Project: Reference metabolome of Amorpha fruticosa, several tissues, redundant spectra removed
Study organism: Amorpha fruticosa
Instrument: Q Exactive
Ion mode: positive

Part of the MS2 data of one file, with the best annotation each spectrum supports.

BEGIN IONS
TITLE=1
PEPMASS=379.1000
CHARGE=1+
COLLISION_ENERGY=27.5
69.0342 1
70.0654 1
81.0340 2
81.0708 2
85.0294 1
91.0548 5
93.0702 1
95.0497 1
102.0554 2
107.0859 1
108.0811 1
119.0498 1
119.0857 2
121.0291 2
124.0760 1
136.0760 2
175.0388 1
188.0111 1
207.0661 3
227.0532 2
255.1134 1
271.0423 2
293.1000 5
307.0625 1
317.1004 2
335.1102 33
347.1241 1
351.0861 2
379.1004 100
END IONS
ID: C16H20NaO9+; most likely C16H20O9 as [M+Na]+. No structure assigned. Estimated probability 0.94.
Possible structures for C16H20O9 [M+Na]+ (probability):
O=C(O)CC(=O)OCC1OC(OCc2ccccc2)C(O)C(O)C1O, p=0.53
not listed, p=0.47
Peaks:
81.0340 C5H5O+
81.0708 C6H9+
91.0548 C7H7+
119.0857 C9H11+
121.0291 C7H5O2+
207.0661 C11H11O4+
227.0532 C8H12NaO6+
271.0423 C9H12NaO8+
293.1000 C13H18NaO6+ (C3H2O3 lost)
317.1004 C15H18NaO6+ (CH2O3 lost)
335.1102 C15H20NaO7+ (CO2 lost)
379.1004 C16H20NaO9+ (precursor)

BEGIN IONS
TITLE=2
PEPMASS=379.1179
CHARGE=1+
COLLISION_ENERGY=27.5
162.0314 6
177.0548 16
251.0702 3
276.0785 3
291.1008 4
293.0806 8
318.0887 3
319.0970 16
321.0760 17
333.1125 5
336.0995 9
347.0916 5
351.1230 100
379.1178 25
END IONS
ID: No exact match. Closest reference: Tephrosin, COc1cc2c(cc1OC)C1(O)C(=O)c3ccc4c(c3OC1CO2)C=CC(C)(C)O4 ([M+H-H2O]+ 393.1333), shifted by -14.0157 (-CH2). (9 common, 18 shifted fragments) That gives C22H19O6+. The formula is firmer than the structure.
Peaks:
177.0548 C10H9O3+
293.0806 C18H13O4+ (C4H6O2 lost)
319.0970 C20H15O4+ (C2H4O2 lost)
321.0760 C19H13O5+ (C3H6O lost)
333.1125 C21H17O4+ (CH2O2 lost)
347.0916 C21H15O5+ (CH4O lost)
351.1230 C21H19O5+ (CO lost)
379.1178 C22H19O6+ (precursor)

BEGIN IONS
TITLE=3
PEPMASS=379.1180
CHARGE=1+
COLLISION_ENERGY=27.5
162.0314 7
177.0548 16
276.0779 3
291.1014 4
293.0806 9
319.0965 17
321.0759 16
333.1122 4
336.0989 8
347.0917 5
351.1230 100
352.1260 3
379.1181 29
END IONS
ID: Level 3: related to the [M+H-H2O]+ ion of Tephrosin, COc1cc2c(cc1OC)C1(O)C(=O)c3ccc4c(c3OC1CO2)C=CC(C)(C)O4, with -CH2 (-14.0157 Da). (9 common, 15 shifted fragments) Ion formula C22H19O6+. The scaffold is a hypothesis.
Peaks:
177.0548 C10H9O3+
291.1014 C19H15O3+ (C3H4O3 lost)
293.0806 C18H13O4+ (C4H6O2 lost)
319.0965 C20H15O4+ (C2H4O2 lost)
321.0759 C19H13O5+ (C3H6O lost)
333.1122 C21H17O4+ (CH2O2 lost)
347.0917 C21H15O5+ (CH4O lost)
351.1230 C21H19O5+ (CO lost)
379.1181 C22H19O6+ (precursor)

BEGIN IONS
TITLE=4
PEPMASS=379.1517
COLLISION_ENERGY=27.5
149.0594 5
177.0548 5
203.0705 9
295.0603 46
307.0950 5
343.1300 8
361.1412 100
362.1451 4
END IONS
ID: No confident match or formula.

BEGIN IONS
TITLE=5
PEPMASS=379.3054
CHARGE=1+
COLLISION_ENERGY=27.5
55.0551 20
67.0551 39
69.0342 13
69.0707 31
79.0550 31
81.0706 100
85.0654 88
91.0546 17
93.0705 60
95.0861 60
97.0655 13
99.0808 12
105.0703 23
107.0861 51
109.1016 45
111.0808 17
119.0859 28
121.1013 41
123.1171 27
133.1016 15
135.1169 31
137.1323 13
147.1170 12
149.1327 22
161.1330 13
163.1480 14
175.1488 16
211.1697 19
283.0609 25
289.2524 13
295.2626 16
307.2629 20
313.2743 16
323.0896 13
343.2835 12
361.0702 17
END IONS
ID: C20H43O6+; most likely C20H42O6 as [M+H]+. No structure assigned. Estimated probability 0.91.
Peaks:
55.0551 C4H7+
67.0551 C5H7+
69.0342 C4H5O+
69.0707 C5H9+
79.0550 C6H7+
81.0706 C6H9+
85.0654 C5H9O+
91.0546 C7H7+
93.0705 C7H9+
95.0861 C7H11+
97.0655 C6H9O+
99.0808 C6H11O+
105.0703 C8H9+
107.0861 C8H11+
109.1016 C8H13+
111.0808 C7H11O+
119.0859 C9H11+
121.1013 C9H13+
123.1171 C9H15+
133.1016 C10H13+
135.1169 C10H15+
137.1323 C10H17+
147.1170 C11H15+
149.1327 C11H17+
161.1330 C12H17+
163.1480 C12H19+
175.1488 C13H19+
289.2524 C20H33O+ (H10O5 lost)
295.2626 C19H35O2+ (CH8O4 lost)
307.2629 C20H35O2+ (H8O4 lost)
313.2743 C19H37O3+ (CH6O3 lost)

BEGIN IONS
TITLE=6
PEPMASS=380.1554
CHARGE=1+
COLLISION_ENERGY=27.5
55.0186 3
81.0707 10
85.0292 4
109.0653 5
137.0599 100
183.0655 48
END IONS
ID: C15H26NO10+; most likely C15H22O10 as [M+NH4]+. No structure assigned. Estimated probability 0.99.
Possible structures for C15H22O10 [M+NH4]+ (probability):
Antirrhinoside, CC12OC1C(O)C1(O)C=COC(OC3OC(CO)C(O)C(O)C3O)C12, p=0.07
catalpol, OCC1OC(OC2OC=CC3C(O)C4OC4(CO)C23)C(O)C(O)C1O, p=0.05
not listed, p=0.88
Peaks:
81.0707 C6H9+
85.0292 C4H5O2+
109.0653 C7H9O+
137.0599 C8H9O2+
183.0655 C9H11O4+

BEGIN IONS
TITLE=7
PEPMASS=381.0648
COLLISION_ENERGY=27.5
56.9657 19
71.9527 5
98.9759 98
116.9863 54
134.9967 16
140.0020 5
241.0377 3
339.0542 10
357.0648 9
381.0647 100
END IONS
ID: No annotation.

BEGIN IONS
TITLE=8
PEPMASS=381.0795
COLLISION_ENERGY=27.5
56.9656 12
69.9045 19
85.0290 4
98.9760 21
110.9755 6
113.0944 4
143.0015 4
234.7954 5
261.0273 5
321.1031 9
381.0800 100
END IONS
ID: No confident match or formula.

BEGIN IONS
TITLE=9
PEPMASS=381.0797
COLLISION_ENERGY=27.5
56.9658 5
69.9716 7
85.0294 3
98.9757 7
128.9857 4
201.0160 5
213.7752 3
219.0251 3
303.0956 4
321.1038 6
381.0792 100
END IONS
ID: No confident match or formula.

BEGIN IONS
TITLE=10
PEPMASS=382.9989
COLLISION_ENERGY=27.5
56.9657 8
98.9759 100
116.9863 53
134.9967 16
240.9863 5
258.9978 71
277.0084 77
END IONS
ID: Unknown.

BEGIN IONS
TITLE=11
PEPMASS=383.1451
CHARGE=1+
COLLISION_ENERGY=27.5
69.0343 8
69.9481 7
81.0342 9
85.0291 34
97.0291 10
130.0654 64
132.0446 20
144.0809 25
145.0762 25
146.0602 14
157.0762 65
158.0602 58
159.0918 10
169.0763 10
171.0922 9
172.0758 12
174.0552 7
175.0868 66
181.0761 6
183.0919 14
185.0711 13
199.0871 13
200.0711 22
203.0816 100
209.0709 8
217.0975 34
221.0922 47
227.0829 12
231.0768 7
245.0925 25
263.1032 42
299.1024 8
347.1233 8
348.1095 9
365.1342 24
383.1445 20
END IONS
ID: C17H23N2O8+; most likely C17H22N2O8 as [M+H]+. No structure assigned. Estimated probability 0.93.
Peaks:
69.0343 C4H5O+
81.0342 C5H5O+
85.0291 C4H5O2+
97.0291 C5H5O2+
130.0654 C9H8N+
132.0446 C8H6NO+
144.0809 C10H10N+
145.0762 C9H9N2+
146.0602 C9H8NO+
157.0762 C10H9N2+
158.0602 C10H8NO+
159.0918 C10H11N2+
169.0763 C11H9N2+
171.0922 C11H11N2+
172.0758 C11H10NO+
174.0552 C10H8NO2+
175.0868 C10H11N2O+
181.0761 C12H9N2+
183.0919 C12H11N2+
185.0711 C11H9N2O+
199.0871 C12H11N2O+
200.0711 C12H10NO2+
203.0816 C11H11N2O2+
209.0709 C13H9N2O+
217.0975 C12H13N2O2+
221.0922 C11H13N2O3+
231.0768 C12H11N2O3+
245.0925 C13H13N2O3+
263.1032 C13H15N2O4+
299.1024 C16H15N2O4+ (CH8O4 lost)
347.1233 C17H19N2O6+ (2 H2O lost)
365.1342 C17H21N2O7+ (H2O lost)
383.1445 C17H23N2O8+ (precursor)

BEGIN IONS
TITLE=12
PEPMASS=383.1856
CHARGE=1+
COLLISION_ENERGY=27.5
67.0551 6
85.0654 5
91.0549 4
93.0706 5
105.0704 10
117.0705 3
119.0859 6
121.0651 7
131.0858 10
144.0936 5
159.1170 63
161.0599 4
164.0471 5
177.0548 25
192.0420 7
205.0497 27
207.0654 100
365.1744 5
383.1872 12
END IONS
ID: The ion is C23H27O5+. Estimated probability 0.98.
Peaks:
67.0551 C5H7+
85.0654 C5H9O+
93.0706 C7H9+
105.0704 C8H9+
119.0859 C9H11+
121.0651 C8H9O+
131.0858 C10H11+
159.1170 C12H15+
177.0548 C10H9O3+
205.0497 C11H9O4+
207.0654 C11H11O4+
365.1744 C23H25O4+ (H2O lost)
383.1872 C23H27O5+ (precursor)

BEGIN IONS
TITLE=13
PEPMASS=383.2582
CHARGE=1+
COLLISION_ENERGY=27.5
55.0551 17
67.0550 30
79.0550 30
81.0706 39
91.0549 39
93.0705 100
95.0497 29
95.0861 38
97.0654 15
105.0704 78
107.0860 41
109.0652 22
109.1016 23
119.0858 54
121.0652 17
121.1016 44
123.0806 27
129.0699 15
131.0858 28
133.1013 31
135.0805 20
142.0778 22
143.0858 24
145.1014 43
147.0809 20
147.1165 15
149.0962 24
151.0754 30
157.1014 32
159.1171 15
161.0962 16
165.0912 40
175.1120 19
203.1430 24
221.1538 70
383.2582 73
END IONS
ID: C25H35O3+; most likely C25H34O3 as [M+H]+. No structure assigned. Estimated probability 0.74.
Possible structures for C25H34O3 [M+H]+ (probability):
5,6-epoxy-3-hydroxy-5,6-dihydro-12'-apo-beta-caroten-12'-al, CC(C=O)=CC=CC=C(C)C=CC=C(C)C=CC12OC1(C)CC(O)CC2(C)C, p=0.25
CC(C=O)=CC=CC=C(C)C=CC=C(C)C=C=C1C(C)(C)CC(O)CC1(C)O, p=0.04
CC(C=CC=C(C)C=CC1=C(C)C(=O)C(O)CC1(C)C)=CC=CC=C(C)CO (in silico), p=0.03
not listed, p=0.68
Peaks:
55.0551 C4H7+
67.0550 C5H7+
79.0550 C6H7+
81.0706 C6H9+
91.0549 C7H7+
93.0705 C7H9+
95.0497 C6H7O+
95.0861 C7H11+
97.0654 C6H9O+
105.0704 C8H9+
107.0860 C8H11+
109.0652 C7H9O+
109.1016 C8H13+
119.0858 C9H11+
121.0652 C8H9O+
121.1016 C9H13+
123.0806 C8H11O+
129.0699 C10H9+
131.0858 C10H11+
133.1013 C10H13+
135.0805 C9H11O+
142.0778 C11H10+•
143.0858 C11H11+
145.1014 C11H13+
147.0809 C10H11O+
147.1165 C11H15+
149.0962 C10H13O+
151.0754 C9H11O2+
157.1014 C12H13+
159.1171 C12H15+
161.0962 C11H13O+
165.0912 C10H13O2+
175.1120 C12H15O+
203.1430 C14H19O+
221.1538 C14H21O2+
383.2582 C25H35O3+ (precursor)

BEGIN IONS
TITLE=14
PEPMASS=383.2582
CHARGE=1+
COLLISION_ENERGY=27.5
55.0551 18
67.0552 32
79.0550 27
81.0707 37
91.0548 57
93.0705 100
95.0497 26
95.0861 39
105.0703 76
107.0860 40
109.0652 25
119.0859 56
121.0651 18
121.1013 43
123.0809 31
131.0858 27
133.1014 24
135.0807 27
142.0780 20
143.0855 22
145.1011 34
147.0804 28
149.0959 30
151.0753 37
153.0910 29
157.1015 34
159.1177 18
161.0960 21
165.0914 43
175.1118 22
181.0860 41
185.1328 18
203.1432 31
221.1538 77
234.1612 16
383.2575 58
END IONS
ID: C25H35O3+; most likely C25H34O3 as [M+H]+. No structure assigned. Likely class: Prenol lipids. Estimated probability 0.74.
Possible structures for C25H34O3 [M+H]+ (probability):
5,6-epoxy-3-hydroxy-5,6-dihydro-12'-apo-beta-caroten-12'-al, CC(C=O)=CC=CC=C(C)C=CC=C(C)C=CC12OC1(C)CC(O)CC2(C)C, p=0.25
CC(C=O)=CC=CC=C(C)C=CC=C(C)C=C=C1C(C)(C)CC(O)CC1(C)O, p=0.04
CC(C=CC=C(C)C=CC1=C(C)C(=O)C(O)CC1(C)C)=CC=CC=C(C)CO (in silico), p=0.03
not listed, p=0.68
Peaks:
55.0551 C4H7+
67.0552 C5H7+
79.0550 C6H7+
81.0707 C6H9+
91.0548 C7H7+
93.0705 C7H9+
95.0497 C6H7O+
95.0861 C7H11+
105.0703 C8H9+
107.0860 C8H11+
109.0652 C7H9O+
119.0859 C9H11+
121.0651 C8H9O+
121.1013 C9H13+
123.0809 C8H11O+
131.0858 C10H11+
133.1014 C10H13+
135.0807 C9H11O+
142.0780 C11H10+•
143.0855 C11H11+
145.1011 C11H13+
147.0804 C10H11O+
149.0959 C10H13O+
151.0753 C9H11O2+
153.0910 C9H13O2+
157.1015 C12H13+
159.1177 C12H15+
161.0960 C11H13O+
165.0914 C10H13O2+
175.1118 C12H15O+
181.0860 C10H13O3+
185.1328 C14H17+
203.1432 C14H19O+
221.1538 C14H21O2+
234.1612 C15H22O2+•
383.2575 C25H35O3+ (precursor)

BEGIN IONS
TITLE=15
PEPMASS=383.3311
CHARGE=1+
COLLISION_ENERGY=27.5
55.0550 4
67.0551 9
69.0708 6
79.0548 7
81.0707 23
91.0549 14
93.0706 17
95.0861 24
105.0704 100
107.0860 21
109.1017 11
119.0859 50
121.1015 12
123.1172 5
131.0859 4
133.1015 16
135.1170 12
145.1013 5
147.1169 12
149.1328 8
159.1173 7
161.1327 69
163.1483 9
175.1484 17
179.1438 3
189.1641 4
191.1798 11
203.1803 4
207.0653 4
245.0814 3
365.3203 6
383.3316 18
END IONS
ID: The ion is C27H43O+. Estimated probability 1.00.
Peaks:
67.0551 C5H7+
69.0708 C5H9+
79.0548 C6H7+
81.0707 C6H9+
91.0549 C7H7+
93.0706 C7H9+
95.0861 C7H11+
105.0704 C8H9+
107.0860 C8H11+
109.1017 C8H13+
119.0859 C9H11+
121.1015 C9H13+
123.1172 C9H15+
131.0859 C10H11+
133.1015 C10H13+
135.1170 C10H15+
145.1013 C11H13+
147.1169 C11H15+
149.1328 C11H17+
159.1173 C12H15+
161.1327 C12H17+
163.1483 C12H19+
175.1484 C13H19+
189.1641 C14H21+
191.1798 C14H23+
203.1803 C15H23+
365.3203 C27H41+ (H2O lost)
383.3316 C27H43O+ (precursor)

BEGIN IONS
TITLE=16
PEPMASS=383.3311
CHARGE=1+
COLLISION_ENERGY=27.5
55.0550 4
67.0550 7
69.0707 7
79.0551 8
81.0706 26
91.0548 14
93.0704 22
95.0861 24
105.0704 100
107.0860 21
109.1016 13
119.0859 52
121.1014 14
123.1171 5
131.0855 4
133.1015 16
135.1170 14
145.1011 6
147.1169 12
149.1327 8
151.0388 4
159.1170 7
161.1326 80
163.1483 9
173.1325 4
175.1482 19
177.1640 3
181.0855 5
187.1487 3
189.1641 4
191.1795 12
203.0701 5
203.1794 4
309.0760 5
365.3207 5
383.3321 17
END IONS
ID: The ion is C27H43O+. Estimated probability 1.00.
Peaks:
55.0550 C4H7+
67.0550 C5H7+
69.0707 C5H9+
79.0551 C6H7+
81.0706 C6H9+
91.0548 C7H7+
93.0704 C7H9+
95.0861 C7H11+
105.0704 C8H9+
107.0860 C8H11+
109.1016 C8H13+
119.0859 C9H11+
121.1014 C9H13+
123.1171 C9H15+
131.0855 C10H11+
133.1015 C10H13+
135.1170 C10H15+
145.1011 C11H13+
147.1169 C11H15+
149.1327 C11H17+
159.1170 C12H15+
161.1326 C12H17+
163.1483 C12H19+
175.1482 C13H19+
189.1641 C14H21+
191.1795 C14H23+
203.1794 C15H23+
365.3207 C27H41+ (H2O lost)
383.3321 C27H43O+ (precursor)

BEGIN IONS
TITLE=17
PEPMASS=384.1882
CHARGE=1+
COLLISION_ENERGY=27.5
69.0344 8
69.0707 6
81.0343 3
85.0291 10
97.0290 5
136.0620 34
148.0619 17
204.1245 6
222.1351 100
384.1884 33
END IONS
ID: C16H26N5O6+; most likely C16H25N5O6 as [M+H]+. No structure assigned. Estimated probability 0.97.
Possible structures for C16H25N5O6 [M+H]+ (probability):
Dihydrozeatin O-Glucoside, CC(CCNc1ncnc2[nH]cnc12)COC1OC(CO)C(O)C(O)C1O, p=0.22
Dihydrozeatin-9-glucoside, CC(CO)CCNc1ncnc2c1ncn2C1OC(CO)C(O)C(O)C1O, p=0.20
dihydrozeatin-7-N-glucose, CC(CO)CCNc1ncnc2ncn(C3OC(CO)C(O)C(O)C3O)c12, p=0.19
not listed, p=0.39
Peaks:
69.0344 C4H5O+
69.0707 C5H9+
85.0291 C4H5O2+
97.0290 C5H5O2+
136.0620 C5H6N5+
148.0619 C6H6N5+
204.1245 C10H14N5+
222.1351 C10H16N5O+
384.1884 C16H26N5O6+ (precursor)

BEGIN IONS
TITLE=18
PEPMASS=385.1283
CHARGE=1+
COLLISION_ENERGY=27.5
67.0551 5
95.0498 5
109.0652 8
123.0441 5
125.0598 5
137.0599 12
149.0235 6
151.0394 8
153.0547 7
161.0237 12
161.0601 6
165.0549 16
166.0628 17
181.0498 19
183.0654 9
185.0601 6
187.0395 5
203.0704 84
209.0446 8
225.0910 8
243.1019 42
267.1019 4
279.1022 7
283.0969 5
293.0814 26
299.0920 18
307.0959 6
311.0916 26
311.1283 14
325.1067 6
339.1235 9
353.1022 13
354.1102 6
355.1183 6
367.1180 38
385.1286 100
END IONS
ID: The ion is C21H21O7+. Estimated probability 0.99.
Peaks:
67.0551 C5H7+
95.0498 C6H7O+
109.0652 C7H9O+
123.0441 C7H7O2+
125.0598 C7H9O2+
137.0599 C8H9O2+
149.0235 C8H5O3+
151.0394 C8H7O3+
153.0547 C8H9O3+
161.0237 C9H5O3+
161.0601 C10H9O2+
165.0549 C9H9O3+
166.0628 C9H10O3+•
181.0498 C9H9O4+
183.0654 C9H11O4+
185.0601 C12H9O2+
187.0395 C11H7O3+
203.0704 C12H11O3+
209.0446 C10H9O5+
225.0910 C15H13O2+
243.1019 C15H15O3+
267.1019 C17H15O3+
279.1022 C18H15O3+
283.0969 C17H15O4+
293.0814 C18H13O4+ (C3H8O3 lost)
299.0920 C17H15O5+ (C4H6O2 lost)
311.0916 C18H15O5+ (C3H6O2 lost)
311.1283 C19H19O4+ (C2H2O3 lost)
325.1067 C19H17O5+ (C2H4O2 lost)
339.1235 C20H19O5+ (CH2O2 lost)
353.1022 C20H17O6+ (CH4O lost)
355.1183 C20H19O6+ (CH2O lost)
367.1180 C21H19O6+ (H2O lost)
385.1286 C21H21O7+ (precursor)
